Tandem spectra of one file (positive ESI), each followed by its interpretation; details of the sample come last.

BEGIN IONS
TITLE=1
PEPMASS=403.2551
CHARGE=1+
84.045 9 C4H6NO+
84.081 20 C5H10N+
86.095 65 C5H12N+
120.066 11 C4H10NO3+
120.080 28 C8H10N+
129.101 28 C6H13N2O+
147.115 10
157.133 72 C8H17N2O+
185.128 100 C9H17N2O2+
187.106 12 C8H15N2O3+
201.125 9
219.134 67 C9H19N2O4+
284.194 26 C14H26N3O3+
401.287 27
END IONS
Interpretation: C18H35N4O6+; most likely C18H34N4O6 as [M+H]+. No structure assigned. Class: Polypeptides. Retention 74 s.

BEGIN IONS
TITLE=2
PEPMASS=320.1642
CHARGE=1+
75.054 4 C2H7N2O+
86.096 31 C5H12N+
104.053 7 C4H10NS+
110.070 4
120.080 4 C8H10N+
129.104 5
133.034 5
143.118 100 C7H15N2O+
144.119 6
150.058 26 C5H12NO2S+
171.113 19 C8H15N2O2+
173.088 4
199.115 4
244.164 3
END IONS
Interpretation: C13H26N3O4S+; most likely C13H25N3O4S as [M+H]+. No structure assigned. Retention 103 s.
Possible structures for C13H25N3O4S [M+H]+ (probability): Gly-Ile-Met, CCC(C)C(NC(=O)CN)C(=O)NC(CCSC)C(=O)O 0.17; not listed 0.83

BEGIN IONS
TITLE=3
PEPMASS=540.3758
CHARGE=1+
86.096 21 C5H12N+
120.081 6 C8H10N+
139.122 6 C8H15N2+
167.117 6 C9H15N2O+
169.134 6
185.165 12 C10H21N2O+
195.113 16 C10H15N2O2+
200.139 6 C9H18N3O2+
213.161 19
215.139 100 C10H19N2O3+
216.141 10
229.156 8 C11H21N2O3+
326.245 6
328.223 20 C16H30N3O4+
END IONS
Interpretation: C27H50N5O6+; most likely C27H49N5O6 as [M+H]+. No structure assigned. Retention 164 s.

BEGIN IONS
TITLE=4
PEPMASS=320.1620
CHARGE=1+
84.045 9 C4H6NO+
84.080 14 C5H10N+
86.095 35 C5H12N+
110.070 11 C5H8N3+
120.082 22 C8H10N+
127.086 100 C6H11N2O+
128.091 8
129.100 21
136.076 27 C8H10NO+
143.118 46 C7H15N2O+
150.057 8
155.082 74 C7H11N2O2+
156.077 9 C6H10N3O2+
263.140 48 C14H19N2O3+
END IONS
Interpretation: C16H22N3O4+; most likely C16H21N3O4 as [M+H]+. No structure assigned. Retention 125 s.
Possible structures for C16H21N3O4 [M+H]+ (probability): Gly-Phe-Pro, NCC(=O)NC(Cc1ccccc1)C(=O)N1CCCC1C(=O)O 0.09; Gly-Pro-Phe, NCC(=O)N1CCCC1C(=O)NC(Cc1ccccc1)C(=O)O 0.09; not listed 0.82

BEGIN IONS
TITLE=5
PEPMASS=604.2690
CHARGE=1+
110.057 32 C4H6N4+•
116.056 16
138.049 25
166.040 100
183.126 36
211.118 34
229.126 21
261.101 13
279.111 50
326.167 65
376.151 14
489.220 57
586.259 16 C28H34F2N7O5+
604.269 73 C28H36F2N7O6+ precursor
END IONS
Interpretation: Best formula C28H35F2N7O6 as [M+H]+; not identified further. Retention 162 s.

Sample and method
Study organism: Homo sapiens
Instrument: maXis
Material: culture supernatant
Medium: tryptic soy broth
Extract: SPE, 100% methanol elution
Strain: Staphylococcus lugdunensis M23590
Setting: aerobic
Method: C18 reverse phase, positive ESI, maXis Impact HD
Dataset: HMP cultures full set
MassIVE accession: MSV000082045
